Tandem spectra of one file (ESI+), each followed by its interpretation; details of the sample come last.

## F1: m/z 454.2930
358.2817 100
454.2917 47 C21H45NO7P+ (precursor)
184.0720 32
340.2682 16
383.3080 15
436.2824 10 C21H43NO6P+ (loss of H2O)
104.1066 9 C5H14NO+
221.1525 7
202.1663 5
135.1163 5 C10H15+
176.1512 4
215.1743 4
271.2489 4
61.0403 4
436.3147 4
243.1774 4 C17H23O+
86.0972 4
276.2087 3
116.1435 3
243.2093 3
Result: Lipid: LPC 13:0 (C21H44NO7P, [M+H]+). Retention 7.0 min.

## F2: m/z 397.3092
397.3127 100 C27H41O2+ (precursor)
145.1014 24 C11H13+
159.1174 24 C12H15+
147.1169 12 C11H15+
131.0858 10 C10H11+
133.1006 9 C10H13+
173.1313 9
213.1651 9 C16H21+
105.0710 8 C8H9+
81.0710 7 C6H9+
161.1327 7 C12H17+
95.0872 7 C7H11+
199.1476 7 C15H19+
117.0702 6 C9H9+
119.0860 6 C9H11+
157.1002 6
185.1334 5 C14H17+
107.0861 5 C8H11+
109.1018 4 C8H13+
143.0855 4 C11H11+
255.2107 4 C19H27+
91.0566 4
303.2288 4
149.1319 4 C11H17+
175.1476 4 C13H19+
135.1165 4 C10H15+
249.1818 4
129.0698 4 C10H9+
227.1807 4 C17H23+
201.1642 4 C15H21+
121.1033 3
237.1833 3
379.3008 3 C27H39O+ (loss of H2O)
277.2125 3
171.1178 3 C13H15+
241.1963 3 C18H25+
Result: Composition C27H41O2+; not identified further. Likely class: Steroids and steroid derivatives. Retention 7.0 min.

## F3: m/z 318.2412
91.0558 100 C7H7+
131.0864 88 C10H11+
105.0711 72 C8H9+
117.0704 71 C9H9+
119.0865 71 C9H11+
133.1019 60 C10H13+
129.0708 55 C10H9+
145.1011 54 C11H13+
79.0563 48
93.0709 47 C7H9+
143.0862 41 C11H11+
67.0562 34
159.1179 32 C12H15+
157.1016 31 C12H13+
81.0710 29 C6H9+
128.0621 27
173.1320 25 C13H17+
77.0405 25
301.2165 25 C20H29O2+ (loss of NH3)
147.1171 23 C11H15+
107.0864 23 C8H11+
115.0555 22 C9H7+
318.2422 22 C20H32NO2+ (precursor)
171.1172 21 C13H15+
161.1337 20 C12H17+
121.1022 20 C9H13+
141.0701 18 C11H9+
95.0864 16 C7H11+
175.1114 16 C12H15O+
155.0846 14
55.0571 13
135.1178 13 C10H15+
185.1319 12 C14H17+
149.0966 12 C10H13O+
169.1029 12 C13H13+
161.0951 11
Result: Composition C20H32NO2+; not identified further. Retention 7.1 min.

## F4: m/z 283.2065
283.2082 100 C20H27O+ (precursor)
265.1959 81 C20H25+ (loss of H2O)
223.1491 70 C17H19+ (loss of C3H8O)
171.1162 54 C13H15+
181.1021 54 C14H13+
129.0702 52 C10H9+
183.1178 39 C14H15+
195.1172 37 C15H15+ (loss of C5H12O)
155.0844 34
199.1491 33 C15H19+ (loss of C5H8O)
128.0637 32
141.0699 31 C11H9+
165.0700 30
167.0907 26
157.1014 26 C12H13+
237.1639 22 C18H21+ (loss of C2H6O)
143.0862 22 C11H11+
154.0780 22
180.0946 21
153.0697 21 C12H9+
169.1010 20 C13H13+
222.1448 20
131.0867 20 C10H11+
197.1311 19
179.0865 19
209.1345 19 C16H17+ (loss of C4H10O)
142.0782 17
168.0913 17
145.1024 16 C11H13+
117.0710 16 C9H9+
207.0356 15
105.0723 15
239.1833 14
185.1324 13 C14H17+ (loss of C6H10O)
133.1021 13 C10H13+
194.1092 13
Result: Composition C20H27O+; not identified further. Retention 7.1 min.

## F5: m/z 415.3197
397.3093 100 C27H41O2+ (loss of H2O)
415.3163 35
159.1169 30 C12H15+
145.1015 11 C11H13+
355.2617 10 C24H35O2+ (loss of C3H8O)
161.1323 10 C12H17+
213.1641 10 C16H21+
379.3020 9 C27H39O+ (loss of 2 H2O)
173.1336 9 C13H17+
199.1490 8 C15H19+
133.1020 7 C10H13+
255.2122 7 C19H27+
147.1172 7 C11H15+
119.0863 5 C9H11+
131.0863 5 C10H11+
171.1161 5 C13H15+
187.1473 5 C14H19+
185.1325 5 C14H17+
157.1007 4 C12H13+
175.1496 4
235.1685 4
227.1786 4
105.0714 4
149.1330 4
201.1646 4
241.1917 4
95.0865 3
249.1850 3
121.1011 3
237.1859 3
135.1172 3
143.0840 3
Result: Composition C27H43O3+; not identified further. Likely class: Steroids and steroid derivatives. Retention 7.1 min.

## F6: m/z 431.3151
395.2958 100 C27H39O2+ (loss of 2 H2O)
431.3174 92 C27H43O4+ (precursor)
413.3068 42 C27H41O3+ (loss of H2O)
367.2994 32 C26H39O+ (loss of CH2O2 + H2O)
377.2835 28 C27H37O+ (loss of 3 H2O)
177.1269 23 C12H17O+
269.1888 16 C19H25O+
97.0665 15 C6H9O+
297.2221 12 C21H29O+
149.0974 7 C10H13O+
159.1164 7 C12H15+
145.1015 6 C11H13+
133.1014 6 C10H13+
173.1341 6 C13H17+
175.1125 6 C12H15O+
119.0866 6 C9H11+
147.1170 5 C11H15+
215.1426 5 C15H19O+
121.0651 5
157.0995 5
229.1597 5 C16H21O+
131.0865 5
135.1168 4 C10H15+
171.1165 4
317.2475 4 C21H33O2+
95.0866 4 C7H11+
161.1339 4
355.2663 4
253.1962 4 C19H25+
163.1117 4 C11H15O+
109.1021 4 C8H13+
121.1026 4 C9H13+
211.1477 4 C16H19+
349.2876 4
243.1747 4 C17H23O+
187.1482 3 C14H19+
Result: Level 2: C27H42O4 | [M+H]+ | CC(CCCC(C)C1CCC2C3C(O)CC4=CC(=O)CCC4(C)C3CCC12C)C(=O)O The spectrum does not separate it from CC(CCCC(C)C1CCC2C3C(O)C=C4CC(=O)CCC4(C)C3CCC12C)C(=O)O. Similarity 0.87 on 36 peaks. Retention 7.1 min.

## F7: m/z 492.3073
492.3098 100 C24H47NO7P+ (precursor)
184.0738 75 C5H15NO4P+
104.1079 21 C5H14NO+
474.3003 20 C24H45NO6P+ (loss of H2O)
125.0009 8 C2H6O4P+
86.0981 5 C5H12N+
432.3186 5
309.2419 4 C19H33O3+
396.2908 2
Result: [M+H]+ of LPC 16:2, C24H46NO7P (rule-based lipid annotation). Retention 7.1 min.

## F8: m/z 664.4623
664.4614 100 C34H66NO11+ (precursor)
647.4337 24 C34H63O11+ (loss of NH3)
277.2166 10 C18H29O2+
133.0863 7 C6H13O3+
233.1899 6 C16H25O+
89.0611 5 C4H9O2+
177.1135 3 C8H17O4+
535.3128 3 C26H47O11+
321.2426 3 C20H33O3+
221.1361 3
648.2068 2
259.2044 2 C18H27O+
559.3903 2
147.0818 2 C10H11O+
604.4174 2
299.1850 1 C16H27O5+
121.0634 1
147.0997 1
191.1315 1
165.0912 1 C10H13O2+
209.1159 1
603.4070 1
87.0437 1 C4H7O2+
235.1290 1
255.1593 1 C14H23O4+
184.0738 1
57.0744 1
125.0010 1
283.1851 1
344.2212 1
265.1676 1
447.2445 1
309.1940 1
491.2745 1
650.0889 1
648.1565 1
Result: C34H66NO11+; most likely C34H62O11 as [M+NH4]+. No structure assigned. Likely class: Benzene and substituted derivatives. Retention 7.1 min.
Candidates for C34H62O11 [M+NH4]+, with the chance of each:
  Oxtoxynol-10, CC(C)(C)CC(C)(C)c1ccc(OCCOCCOCCOCCOCCOCCOCCOCCOCCOCCO)cc1 48%
  something else 52%

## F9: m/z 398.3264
398.3262 100 C23H44NO4+ (precursor)
85.0296 82 C4H5O2+
339.2542 16 C20H35O4+ (loss of C3H9N)
144.1021 6 C7H14NO2+
60.0834 6
237.2205 5 C16H29O+
219.2113 3
Result: acylcarnitine; CAR 16:1; C23H43NO4; [M+H]+. Retention 7.2 min.

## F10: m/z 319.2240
319.2251 100 C20H31O3+ (precursor)
301.2162 48 C20H29O2+ (loss of H2O)
151.1111 11 C10H15O+
117.0714 10 C9H9+
91.0565 10
129.0703 9 C10H9+
119.0867 8 C9H11+
145.1035 8
169.1016 7 C13H13+
71.0877 7
143.0878 7
141.0698 6 C11H9+
217.1590 6 C15H21O+
99.0802 6 C6H11O+
131.0866 6 C10H11+
79.0568 5
155.0853 5 C12H11+
93.0719 5
105.0727 5
187.1119 5 C13H15O+
115.0572 5
128.0625 5
283.2091 5 C20H27O+ (loss of 2 H2O)
157.1024 4 C12H13+
67.0569 4
161.0971 4 C11H13O+
203.1436 4 C14H19O+
185.1293 4
179.1454 4 C12H19O+
205.1234 4 C13H17O2+
133.1032 4
159.1152 4
181.1042 3
171.1183 3 C13H15+
137.0940 3
77.0401 3 C6H5+
Result: Best ion formula, uncertain: C20H31O3+. Retention 7.2 min.

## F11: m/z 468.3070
184.0735 100 C5H15NO4P+
468.3099 15 C22H47NO7P+ (precursor)
125.0006 10 C2H6O4P+
86.0981 6 C5H12N+
450.2971 4 C22H45NO6P+ (loss of H2O)
Result: Composition C22H47NO7P+; not identified further. Likely class: Glycerophospholipids. Retention 7.2 min.

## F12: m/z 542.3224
184.0740 100 C5H15NO4P+
542.3244 53 C28H49NO7P+ (precursor)
104.1088 28 C5H14NO+
524.3156 26 C28H47NO6P+ (loss of H2O)
125.0006 8 C2H6O4P+
86.0980 7 C5H12N+
Result: LPC 20:5, C28H48NO7P, [M+H]+; lysophosphatidylcholine by its class-specific fragments. Retention 7.2 min.

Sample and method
Organism: Homo sapiens
MS platform: Q-Tof Premier
Study design: Serum metabolomics of human samples analysed by LC-MS on a Q-Tof Premier.
Sample: method: Q-Tof Premier; material: serum
Study: serum metabolomics
